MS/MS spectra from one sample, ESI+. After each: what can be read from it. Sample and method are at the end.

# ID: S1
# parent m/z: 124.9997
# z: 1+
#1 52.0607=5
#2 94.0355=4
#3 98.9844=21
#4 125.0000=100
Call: Composition C2H6O4P+; not identified further. May be an in-source fragment.
Annotated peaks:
- 98.9844: H4O4P+ (loss of C2H2)
- 125.0000: precursor

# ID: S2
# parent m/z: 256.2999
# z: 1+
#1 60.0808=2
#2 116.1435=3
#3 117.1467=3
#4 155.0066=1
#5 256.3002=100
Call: Composition C17H38N+; not identified further. Class: Organonitrogen compounds.
Annotated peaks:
- 60.0808: C3H10N+
- 116.1435: C7H18N+
- 256.3002: precursor

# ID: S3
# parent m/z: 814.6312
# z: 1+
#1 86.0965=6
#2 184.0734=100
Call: Level 3: PC 38:2 | C46H88NO8P | [M+H]+.
Annotated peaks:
- 86.0965: C5H12N+
- 184.0734: C5H15NO4P+

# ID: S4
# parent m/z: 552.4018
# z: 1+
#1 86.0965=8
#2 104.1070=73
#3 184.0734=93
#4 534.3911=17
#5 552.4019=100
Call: [M+H]+ of LPC 20:0, C28H58NO7P (rule-based lipid annotation). Branching and the place of the chain on the backbone are not determined.
Annotated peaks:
- 86.0965: C5H12N+
- 104.1070: C5H14NO+
- 184.0734: C5H15NO4P+
- 534.3911: C28H57NO6P+ (loss of H2O)
- 552.4019: precursor

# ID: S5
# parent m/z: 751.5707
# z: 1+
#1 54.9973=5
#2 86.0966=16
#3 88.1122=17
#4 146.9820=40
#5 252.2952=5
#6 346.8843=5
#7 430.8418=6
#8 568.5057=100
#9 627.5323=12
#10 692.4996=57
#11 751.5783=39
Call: C41H81N2NaO6P+; most likely C41H81N2O6P as [M+Na]+. No structure assigned. Class: Sphingolipids.
Annotated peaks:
- 86.0966: C5H12N+
- 88.1122: C5H14N+
- 146.9820: C2H5NaO4P+
- 568.5057: C36H67NNaO2+
- 692.4996: C38H72NNaO6P+ (loss of C3H9N)
- 751.5783: precursor

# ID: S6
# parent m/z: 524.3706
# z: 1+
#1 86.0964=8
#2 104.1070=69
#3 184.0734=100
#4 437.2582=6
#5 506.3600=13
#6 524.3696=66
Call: [M+H]+ of LPC 18:0, C26H54NO7P (rule-based lipid annotation).
Annotated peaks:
- 86.0964: C5H12N+
- 104.1070: C5H14NO+
- 184.0734: C5H15NO4P+
- 506.3600: C26H53NO6P+ (loss of H2O)
- 524.3696: precursor

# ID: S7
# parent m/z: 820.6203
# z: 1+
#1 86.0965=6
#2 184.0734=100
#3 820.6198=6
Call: ether phosphatidylcholine; PC O-40:6; C48H86NO7P; [M+H]+. Sum composition; the individual chains are not resolved.
Annotated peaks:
- 86.0965: C5H12N+
- 184.0734: C5H15NO4P+
- 820.6198: precursor

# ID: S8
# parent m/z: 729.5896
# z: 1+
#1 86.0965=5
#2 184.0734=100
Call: Lipid SM 36:2;O2 (C41H81N2O6P, [M+H]+); chains and positions are not fixed.
Annotated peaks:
- 86.0965: C5H12N+
- 184.0734: C5H15NO4P+

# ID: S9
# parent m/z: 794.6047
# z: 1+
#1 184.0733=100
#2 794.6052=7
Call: C46H85NO7P+; most likely C46H84NO7P as [M+H]+. No structure assigned. Class: Glycerophospholipids.
Annotated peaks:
- 184.0733: C5H15NO4P+
- 794.6052: precursor

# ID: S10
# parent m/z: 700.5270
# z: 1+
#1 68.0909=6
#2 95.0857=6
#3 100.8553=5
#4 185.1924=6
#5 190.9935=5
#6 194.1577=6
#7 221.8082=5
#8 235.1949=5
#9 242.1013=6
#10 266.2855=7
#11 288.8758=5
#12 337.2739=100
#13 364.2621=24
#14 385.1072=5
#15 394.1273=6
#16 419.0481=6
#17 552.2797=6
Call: C39H75NO7P+; most likely C39H74NO7P as [M+H]+. No structure assigned. Class: Glycerophospholipids.
Annotated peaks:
- 95.0857: C7H11+
- 337.2739: C21H37O3+
- 364.2621: C18H39NO4P+

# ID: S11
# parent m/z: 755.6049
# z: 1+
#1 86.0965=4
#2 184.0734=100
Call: SM 38:3;O2, C43H83N2O6P, [M+H]+; sphingomyelin by its class-specific fragments.
Annotated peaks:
- 86.0965: C5H12N+
- 184.0734: C5H15NO4P+

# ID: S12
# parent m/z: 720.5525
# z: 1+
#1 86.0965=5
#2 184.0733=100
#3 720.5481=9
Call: [M+H]+ of PC 31:0, C39H78NO8P (rule-based lipid annotation).
Annotated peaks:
- 86.0965: C5H12N+
- 184.0733: C5H15NO4P+
- 720.5481: precursor

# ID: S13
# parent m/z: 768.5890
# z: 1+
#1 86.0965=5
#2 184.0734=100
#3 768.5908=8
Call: Level 3: PC O-36:4 | C44H82NO7P | [M+H]+.
Annotated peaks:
- 86.0965: C5H12N+
- 184.0734: C5H15NO4P+
- 768.5908: precursor

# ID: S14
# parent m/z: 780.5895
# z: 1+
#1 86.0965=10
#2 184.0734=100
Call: C45H83NO7P+; most likely C45H82NO7P as [M+H]+. No structure assigned. Class: Glycerophospholipids.
Annotated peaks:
- 86.0965: C5H12N+
- 184.0734: C5H15NO4P+

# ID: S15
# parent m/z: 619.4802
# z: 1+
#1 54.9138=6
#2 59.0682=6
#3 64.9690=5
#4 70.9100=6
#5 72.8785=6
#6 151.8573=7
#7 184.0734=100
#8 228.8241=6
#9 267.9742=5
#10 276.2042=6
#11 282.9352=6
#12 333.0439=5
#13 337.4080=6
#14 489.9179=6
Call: Lipid: SM 28:1;O2 (C33H67N2O6P, [M+H]+).
Annotated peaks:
- 184.0734: C5H15NO4P+

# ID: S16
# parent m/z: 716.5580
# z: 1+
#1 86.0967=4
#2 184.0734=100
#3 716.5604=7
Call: [M+H]+ of PC O-32:2, C40H78NO7P (rule-based lipid annotation). Sum composition; the individual chains are not resolved.
Annotated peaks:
- 86.0967: C5H12N+
- 184.0734: C5H15NO4P+
- 716.5604: precursor

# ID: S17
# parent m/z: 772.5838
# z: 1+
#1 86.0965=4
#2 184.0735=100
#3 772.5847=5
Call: C43H83NO8P+; most likely C43H82NO8P as [M+H]+. No structure assigned. Class: Glycerophospholipids.
Annotated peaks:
- 86.0965: C5H12N+
- 184.0735: C5H15NO4P+
- 772.5847: precursor

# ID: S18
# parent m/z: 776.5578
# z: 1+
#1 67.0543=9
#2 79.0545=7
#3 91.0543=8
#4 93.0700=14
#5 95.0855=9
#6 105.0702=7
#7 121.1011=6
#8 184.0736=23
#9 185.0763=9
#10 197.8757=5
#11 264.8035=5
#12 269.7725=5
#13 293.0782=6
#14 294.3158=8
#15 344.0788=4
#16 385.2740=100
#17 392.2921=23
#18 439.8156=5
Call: Composition C45H79NO7P+; not identified further. Class: Glycerophospholipids.
Annotated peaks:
- 67.0543: C5H7+
- 79.0545: C6H7+
- 91.0543: C7H7+
- 93.0700: C7H9+
- 95.0855: C7H11+
- 105.0702: C8H9+
- 121.1011: C9H13+
- 184.0736: C5H15NO4P+
- 293.0782: C11H18O7P+
- 294.3158: C20H40N+
- 385.2740: C25H37O3+
- 392.2921: C20H43NO4P+

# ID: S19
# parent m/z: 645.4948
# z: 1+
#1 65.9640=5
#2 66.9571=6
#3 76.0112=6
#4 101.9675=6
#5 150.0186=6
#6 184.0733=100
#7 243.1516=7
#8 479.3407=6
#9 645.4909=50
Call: sphingomyelin; SM 30:2;O2; C35H69N2O6P; [M+H]+. Sum composition; the individual chains are not resolved.
Annotated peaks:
- 150.0186: C7H4NO3+
- 184.0733: C5H15NO4P+
- 645.4909: precursor

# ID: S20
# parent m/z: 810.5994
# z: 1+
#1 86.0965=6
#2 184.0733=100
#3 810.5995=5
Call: C46H85NO8P+; most likely C46H84NO8P as [M+H]+. No structure assigned. Class: Glycerophospholipids.
Annotated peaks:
- 86.0965: C5H12N+
- 184.0733: C5H15NO4P+
- 810.5995: precursor

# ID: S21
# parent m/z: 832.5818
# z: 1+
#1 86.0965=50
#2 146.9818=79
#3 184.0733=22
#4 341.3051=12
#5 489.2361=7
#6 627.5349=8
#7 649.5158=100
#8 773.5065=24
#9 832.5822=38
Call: C46H84NNaO8P+; most likely C46H84NO8P as [M+Na]+. No structure assigned. Class: Glycerophospholipids.
Annotated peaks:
- 86.0965: C5H12N+
- 146.9818: C2H5NaO4P+
- 341.3051: C21H41O3+
- 627.5349: C41H71O4+
- 832.5822: precursor

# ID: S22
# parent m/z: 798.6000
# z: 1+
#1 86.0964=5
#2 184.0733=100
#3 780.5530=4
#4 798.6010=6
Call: Composition C45H85NO8P+; not identified further. Class: Glycerophospholipids.
Annotated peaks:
- 86.0964: C5H12N+
- 184.0733: C5H15NO4P+
- 798.6010: precursor

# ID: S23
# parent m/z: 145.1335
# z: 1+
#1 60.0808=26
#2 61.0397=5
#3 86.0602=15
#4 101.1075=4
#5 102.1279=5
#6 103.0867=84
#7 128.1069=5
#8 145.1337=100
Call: C7H17N2O+; most likely C7H16N2O as [M+H]+. No structure assigned. Class: Organic carbonic acids and derivatives.
Possible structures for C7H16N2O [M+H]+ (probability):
- 24% 1,1-di(propan-2-yl)urea, CC(C)N(C(N)=O)C(C)C
- 76% something else
Annotated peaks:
- 60.0808: C3H10N+ (loss of C4H7NO)
- 86.0602: C4H8NO+ (loss of C3H9N)
- 101.1075: C5H13N2+ (loss of C2H4O)
- 102.1279: C6H16N+ (loss of HNCO)
- 103.0867: C4H11N2O+ (loss of C3H6)
- 128.1069: C7H14NO+ (loss of NH3)
- 145.1337: precursor

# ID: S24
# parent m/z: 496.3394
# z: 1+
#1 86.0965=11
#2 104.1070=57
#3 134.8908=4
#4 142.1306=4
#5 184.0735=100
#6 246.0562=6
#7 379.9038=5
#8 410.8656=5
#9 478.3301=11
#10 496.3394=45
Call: lysophosphatidylcholine; LPC 16:0; C24H50NO7P; [M+H]+.
Annotated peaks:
- 86.0965: C5H12N+
- 104.1070: C5H14NO+
- 184.0735: C5H15NO4P+
- 478.3301: C24H49NO6P+ (loss of H2O)
- 496.3394: precursor

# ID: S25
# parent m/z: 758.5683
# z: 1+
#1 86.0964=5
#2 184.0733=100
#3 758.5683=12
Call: Lipid PC 34:2 (C42H80NO8P, [M+H]+); chains and positions are not fixed.
Annotated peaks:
- 86.0964: C5H12N+
- 184.0733: C5H15NO4P+
- 758.5683: precursor

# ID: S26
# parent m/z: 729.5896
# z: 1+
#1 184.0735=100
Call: Lipid SM 36:2;O2 (C41H81N2O6P, [M+H]+); chains and positions are not fixed.
Annotated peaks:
- 184.0735: C5H15NO4P+

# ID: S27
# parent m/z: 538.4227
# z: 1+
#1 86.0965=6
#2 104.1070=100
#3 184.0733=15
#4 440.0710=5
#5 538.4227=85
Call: C28H61NO6P+; most likely C28H60NO6P as [M+H]+. No structure assigned.
Possible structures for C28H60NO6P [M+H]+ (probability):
- 16% CC(C)CCCC(C)CCCC(C)CCCC(C)CCC(OP(=O)([O-])OCC[N+](C)(C)C)C(O)CO
- 7% CCCCCCCCCCCCCCCCCCOCC(COP(=O)([O-])OCC[N+](C)(C)C)OCC
- 3% CCCCCCCCCCCC(C)CCCCCCOCC(COP(=O)([O-])OCC[N+](C)(C)C)OC
- 3% CC(C)CCCC(C)CCCC(C)CCCC(C)CCOCC(O)COP(=O)([O-])OCC[N+](C)(C)C (in silico)
- 71% something else
Annotated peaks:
- 86.0965: C5H12N+
- 104.1070: C5H14NO+
- 184.0733: C5H15NO4P+
- 538.4227: precursor

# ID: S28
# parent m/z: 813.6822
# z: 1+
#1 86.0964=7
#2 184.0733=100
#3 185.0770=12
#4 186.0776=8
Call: [M+H]+ of SM 42:2;O2, C47H93N2O6P (rule-based lipid annotation).
Annotated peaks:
- 86.0964: C5H12N+
- 184.0733: C5H15NO4P+

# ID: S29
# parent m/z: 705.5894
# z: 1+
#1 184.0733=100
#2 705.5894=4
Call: Fragments are those of a sphingomyelin. Mass fits SM 34:0;O2, C39H81N2O6P, as [M+H]+.
Annotated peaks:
- 184.0733: C5H15NO4P+
- 705.5894: precursor
